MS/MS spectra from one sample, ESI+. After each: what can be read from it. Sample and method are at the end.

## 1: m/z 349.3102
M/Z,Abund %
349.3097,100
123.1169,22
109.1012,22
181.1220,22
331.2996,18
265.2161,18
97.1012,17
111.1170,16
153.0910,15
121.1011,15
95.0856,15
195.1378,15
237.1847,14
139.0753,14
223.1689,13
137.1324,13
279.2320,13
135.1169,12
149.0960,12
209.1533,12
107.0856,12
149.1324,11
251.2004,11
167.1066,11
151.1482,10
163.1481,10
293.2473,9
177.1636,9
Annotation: Composition C23H41O2+; not identified further. Estimated probability 0.97. Retention time: 26.3 min.
Assigned peaks: 95.0856 = C7H11+; 97.1012 = C7H13+; 107.0856 = C8H11+; 109.1012 = C8H13+; 111.1170 = C8H15+; 121.1011 = C9H13+; 123.1169 = C9H15+; 135.1169 = C10H15+; 137.1324 = C10H17+; 139.0753 = C8H11O2+; 149.0960 = C10H13O+; 149.1324 = C11H17+; 151.1482 = C11H19+; 153.0910 = C9H13O2+; 163.1481 = C12H19+; 167.1066 = C10H15O2+; 177.1636 = C13H21+; 181.1220 = C11H17O2+; 195.1378 = C12H19O2+; 209.1533 = C13H21O2+; 223.1689 = C14H23O2+; 237.1847 = C15H25O2+; 251.2004 = C16H27O2+ (C7H14 lost); 265.2161 = C17H29O2+ (C6H12 lost); 279.2320 = C18H31O2+ (C5H10 lost); 293.2473 = C19H33O2+ (C4H8 lost); 331.2996 = C23H39O+ (H2O lost); 349.3097 = precursor

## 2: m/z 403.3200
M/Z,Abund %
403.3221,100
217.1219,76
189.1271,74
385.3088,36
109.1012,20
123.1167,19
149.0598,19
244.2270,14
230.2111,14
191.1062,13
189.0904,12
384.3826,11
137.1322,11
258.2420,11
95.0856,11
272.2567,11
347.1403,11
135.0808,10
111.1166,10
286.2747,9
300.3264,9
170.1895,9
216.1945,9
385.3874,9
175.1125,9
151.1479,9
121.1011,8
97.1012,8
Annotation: Tentative composition C26H43O3+. Estimated probability 0.81. Retention time: 29.1 min.
Assigned peaks: 95.0856 = C7H11+; 97.1012 = C7H13+; 109.1012 = C8H13+; 111.1166 = C8H15+; 121.1011 = C9H13+; 123.1167 = C9H15+; 135.0808 = C9H11O+; 137.1322 = C10H17+; 149.0598 = C9H9O2+; 151.1479 = C11H19+; 175.1125 = C12H15O+; 189.0904 = C12H13O2+; 189.1271 = C13H17O+; 191.1062 = C12H15O2+; 217.1219 = C14H17O2+; 385.3088 = C26H41O2+ (H2O lost); 403.3221 = precursor

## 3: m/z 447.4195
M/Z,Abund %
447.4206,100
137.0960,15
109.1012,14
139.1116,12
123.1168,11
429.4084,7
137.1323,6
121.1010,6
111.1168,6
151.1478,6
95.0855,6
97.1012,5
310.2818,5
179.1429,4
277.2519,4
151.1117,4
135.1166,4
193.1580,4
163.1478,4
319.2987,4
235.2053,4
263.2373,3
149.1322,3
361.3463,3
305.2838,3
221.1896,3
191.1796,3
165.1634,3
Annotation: Composition C30H55O2+; not identified further. Estimated probability 0.91. Retention time: 32.5 min.
Assigned peaks: 95.0855 = C7H11+; 97.1012 = C7H13+; 109.1012 = C8H13+; 111.1168 = C8H15+; 121.1010 = C9H13+; 123.1168 = C9H15+; 135.1166 = C10H15+; 137.0960 = C9H13O+; 137.1323 = C10H17+; 139.1116 = C9H15O+; 149.1322 = C11H17+; 151.1117 = C10H15O+; 151.1478 = C11H19+; 163.1478 = C12H19+; 165.1634 = C12H21+; 179.1429 = C12H19O+; 191.1796 = C14H23+; 193.1580 = C13H21O+; 221.1896 = C15H25O+; 235.2053 = C16H27O+; 263.2373 = C18H31O+; 277.2519 = C19H33O+; 305.2838 = C21H37O+; 319.2987 = C22H39O+; 361.3463 = C25H45O+ (C5H10O lost); 429.4084 = C30H53O+ (H2O lost); 447.4206 = precursor

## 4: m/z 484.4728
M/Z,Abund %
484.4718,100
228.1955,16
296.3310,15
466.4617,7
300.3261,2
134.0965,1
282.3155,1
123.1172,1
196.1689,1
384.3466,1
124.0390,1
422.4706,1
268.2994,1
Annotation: C30H62NO3+; most likely C30H61NO3 as [M+H]+. No structure assigned. Likely class: Fatty Acyls. Estimated probability 0.88. Retention time: 33.8 min.
Ranked candidates for C30H61NO3 [M+H]+: CCCCCCCCCCCCCCCCCC[N+](C)([O-])CCCCCCCCCCC(=O)O (in silico): 0.10; 9-carboxynonyl-(2-hydroxyoctadecyl)-dimethylazanium, CCCCCCCCCCCCCCCCC(O)C[N+](C)(C)CCCCCCCCCC(=O)[O-]: 0.04; none of these: 0.86
Assigned peaks: 134.0965 = C9H12N+; 228.1955 = C13H26NO2+; 296.3310 = C20H42N+; 300.3261 = C19H42NO+; 466.4617 = C30H60NO2+ (H2O lost); 484.4718 = precursor

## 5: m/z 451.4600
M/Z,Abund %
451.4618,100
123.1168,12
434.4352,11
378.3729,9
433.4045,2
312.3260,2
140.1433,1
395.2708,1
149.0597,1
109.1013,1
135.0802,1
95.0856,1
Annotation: C29H59N2O+; most likely C29H58N2O as [M+H]+. No structure assigned. Estimated probability 0.89. Retention time: 34.6 min.
Ranked candidates for C29H58N2O [M+H]+: CCCCCCCCCCCCCCCCCCCC(=O)NC1CC(C)(C)NC(C)(C)C1 (in silico): 0.19; none of these: 0.81
Assigned peaks: 95.0856 = C7H11+; 109.1013 = C8H13+; 123.1168 = C9H15+; 135.0802 = C9H11O+; 140.1433 = C9H18N+; 312.3260 = C20H42NO+; 378.3729 = C25H48NO+ (C4H11N lost); 434.4352 = C29H56NO+ (NH3 lost); 451.4618 = precursor

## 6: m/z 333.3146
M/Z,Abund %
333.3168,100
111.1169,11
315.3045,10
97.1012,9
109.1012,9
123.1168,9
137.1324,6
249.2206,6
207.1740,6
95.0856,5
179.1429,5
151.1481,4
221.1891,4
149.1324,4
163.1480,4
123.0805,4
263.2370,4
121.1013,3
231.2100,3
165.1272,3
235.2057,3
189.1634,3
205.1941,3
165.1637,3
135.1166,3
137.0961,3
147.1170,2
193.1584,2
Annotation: Composition C23H41O+; not identified further. Estimated probability 0.99. Retention time: 35.7 min.
Assigned peaks: 95.0856 = C7H11+; 97.1012 = C7H13+; 109.1012 = C8H13+; 111.1169 = C8H15+; 121.1013 = C9H13+; 123.0805 = C8H11O+; 123.1168 = C9H15+; 135.1166 = C10H15+; 137.0961 = C9H13O+; 137.1324 = C10H17+; 147.1170 = C11H15+; 149.1324 = C11H17+; 151.1481 = C11H19+; 163.1480 = C12H19+; 165.1272 = C11H17O+; 165.1637 = C12H21+; 179.1429 = C12H19O+; 189.1634 = C14H21+; 193.1584 = C13H21O+; 205.1941 = C15H25+; 207.1740 = C14H23O+; 221.1891 = C15H25O+; 231.2100 = C17H27+; 235.2057 = C16H27O+ (C7H14 lost); 249.2206 = C17H29O+ (C6H12 lost); 263.2370 = C18H31O+ (C5H10 lost); 315.3045 = C23H39+ (H2O lost); 333.3168 = precursor

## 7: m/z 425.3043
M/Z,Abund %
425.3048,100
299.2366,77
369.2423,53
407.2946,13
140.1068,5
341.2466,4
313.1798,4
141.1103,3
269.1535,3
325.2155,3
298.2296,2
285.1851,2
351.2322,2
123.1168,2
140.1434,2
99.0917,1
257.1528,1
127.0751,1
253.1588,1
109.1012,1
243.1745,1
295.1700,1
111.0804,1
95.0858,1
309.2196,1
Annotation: Composition C28H41O3+; not identified further. Estimated probability 0.94. Retention time: 37.1 min.
Assigned peaks: 299.2366 = C21H31O+; 313.1798 = C20H25O3+; 341.2466 = C23H33O2+ (C5H8O lost); 369.2423 = C24H33O3+ (C4H8 lost); 407.2946 = C28H39O2+ (H2O lost); 425.3048 = precursor

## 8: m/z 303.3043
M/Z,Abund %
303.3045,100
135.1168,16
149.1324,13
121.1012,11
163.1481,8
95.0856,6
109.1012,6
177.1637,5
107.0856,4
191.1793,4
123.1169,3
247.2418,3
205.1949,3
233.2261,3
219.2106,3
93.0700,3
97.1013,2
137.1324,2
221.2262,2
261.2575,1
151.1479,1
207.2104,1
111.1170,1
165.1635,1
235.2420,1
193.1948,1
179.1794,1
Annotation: Composition C22H39+; not identified further. Estimated probability 1.00. Retention time: 39.4 min.
Ranked candidates for C22H38 [M+H]+: CCC=CCC=CCC=CCC=CCCCCCCCCC (in silico): 0.11; none of these: 0.89
Assigned peaks: 93.0700 = C7H9+; 95.0856 = C7H11+; 97.1013 = C7H13+; 107.0856 = C8H11+; 109.1012 = C8H13+; 111.1170 = C8H15+; 121.1012 = C9H13+; 123.1169 = C9H15+; 135.1168 = C10H15+; 137.1324 = C10H17+; 149.1324 = C11H17+; 151.1479 = C11H19+; 163.1481 = C12H19+; 165.1635 = C12H21+; 177.1637 = C13H21+; 191.1793 = C14H23+; 205.1949 = C15H25+ (C7H14 lost); 207.2104 = C15H27+ (C7H12 lost); 219.2106 = C16H27+ (C6H12 lost); 221.2262 = C16H29+ (C6H10 lost); 233.2261 = C17H29+ (C5H10 lost); 247.2418 = C18H31+ (C4H8 lost); 261.2575 = C19H33+ (C3H6 lost); 303.3045 = precursor

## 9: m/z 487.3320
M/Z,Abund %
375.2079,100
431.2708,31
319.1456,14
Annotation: C30H48O3P+; most likely C30H47O3P as [M+H]+. No structure assigned. Estimated probability 0.97. Retention time: 42.0 min.
Ranked candidates for C30H47O3P [M+H]+: CCP(=O)(Oc1ccc(C(C)(C)C)cc1C(C)(C)C)Oc1ccc(C(C)(C)C)cc1C(C)(C)C (in silico): 0.08; bis(2,4-ditert-butyl-6-methylphenyl) hydrogen phosphite, Cc1cc(C(C)(C)C)cc(C(C)(C)C)c1OP(O)Oc1c(C)cc(C(C)(C)C)cc1C(C)(C)C: 0.06; bis(2,4-ditert-butylphenyl) ethyl phosphite, CCOP(Oc1ccc(C(C)(C)C)cc1C(C)(C)C)Oc1ccc(C(C)(C)C)cc1C(C)(C)C: 0.04; bis(2,6-ditert-butyl-4-methylphenyl) hydrogen phosphite, Cc1cc(C(C)(C)C)c(OP(O)Oc2c(C(C)(C)C)cc(C)cc2C(C)(C)C)c(C(C)(C)C)c1: 0.04; none of these: 0.78
Assigned peaks: 319.1456 = C18H24O3P+; 375.2079 = C22H32O3P+; 431.2708 = C26H40O3P+ (C4H8 lost)

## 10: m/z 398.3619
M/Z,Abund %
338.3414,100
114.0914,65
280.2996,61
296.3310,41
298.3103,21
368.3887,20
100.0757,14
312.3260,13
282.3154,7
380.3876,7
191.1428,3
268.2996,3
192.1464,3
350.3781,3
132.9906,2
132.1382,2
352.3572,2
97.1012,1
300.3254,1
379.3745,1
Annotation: C24H48NO3+; most likely C24H47NO3 as [M+H]+. No structure assigned. Estimated probability 0.92. Retention time: 42.0 min.
Assigned peaks: 100.0757 = C5H10NO+; 114.0914 = C6H12NO+; 280.2996 = C19H38N+; 282.3154 = C19H40N+; 296.3310 = C20H42N+; 298.3103 = C19H40NO+; 312.3260 = C20H42NO+ (C4H6O2 lost); 338.3414 = C22H44NO+ (C2H4O2 lost)

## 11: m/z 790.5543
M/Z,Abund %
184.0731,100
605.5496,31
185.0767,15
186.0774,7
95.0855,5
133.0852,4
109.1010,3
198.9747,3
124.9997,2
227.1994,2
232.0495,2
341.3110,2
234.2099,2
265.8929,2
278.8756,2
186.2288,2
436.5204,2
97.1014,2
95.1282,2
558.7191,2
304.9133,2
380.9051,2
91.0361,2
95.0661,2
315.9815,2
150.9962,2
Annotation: Level 3: PS 36:1 | C42H80NO10P | [M+H]+. Retention time: 47.5 min.
Assigned peaks: 95.0855 = C7H11+; 605.5496 = C39H73O4+

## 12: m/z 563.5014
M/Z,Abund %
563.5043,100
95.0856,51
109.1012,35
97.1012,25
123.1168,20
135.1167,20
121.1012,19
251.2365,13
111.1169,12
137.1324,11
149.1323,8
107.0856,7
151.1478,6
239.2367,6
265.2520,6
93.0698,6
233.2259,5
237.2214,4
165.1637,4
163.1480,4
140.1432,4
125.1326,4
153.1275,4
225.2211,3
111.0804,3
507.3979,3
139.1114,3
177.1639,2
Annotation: Composition C36H67O4+; not identified further. Likely class: Glycerolipids. Estimated probability 0.99. Retention time: 47.9 min.
Assigned peaks: 93.0698 = C7H9+; 95.0856 = C7H11+; 97.1012 = C7H13+; 107.0856 = C8H11+; 109.1012 = C8H13+; 111.0804 = C7H11O+; 111.1169 = C8H15+; 121.1012 = C9H13+; 123.1168 = C9H15+; 125.1326 = C9H17+; 135.1167 = C10H15+; 137.1324 = C10H17+; 139.1114 = C9H15O+; 149.1323 = C11H17+; 151.1478 = C11H19+; 153.1275 = C10H17O+; 163.1480 = C12H19+; 165.1637 = C12H21+; 177.1639 = C13H21+; 225.2211 = C15H29O+; 233.2259 = C17H29+; 237.2214 = C16H29O+; 239.2367 = C16H31O+; 251.2365 = C17H31O+; 265.2520 = C18H33O+; 563.5043 = precursor

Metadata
Source: Homo sapiens
Acquired on: LTQ Orbitrap Velos
Preparation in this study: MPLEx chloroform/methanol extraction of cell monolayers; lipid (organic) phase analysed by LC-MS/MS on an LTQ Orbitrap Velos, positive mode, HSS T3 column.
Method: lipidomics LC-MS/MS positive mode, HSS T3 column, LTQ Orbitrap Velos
Treatment: icMERS-CoV infection
Time: 24 h
Material: primary human airway epithelial cells
Title: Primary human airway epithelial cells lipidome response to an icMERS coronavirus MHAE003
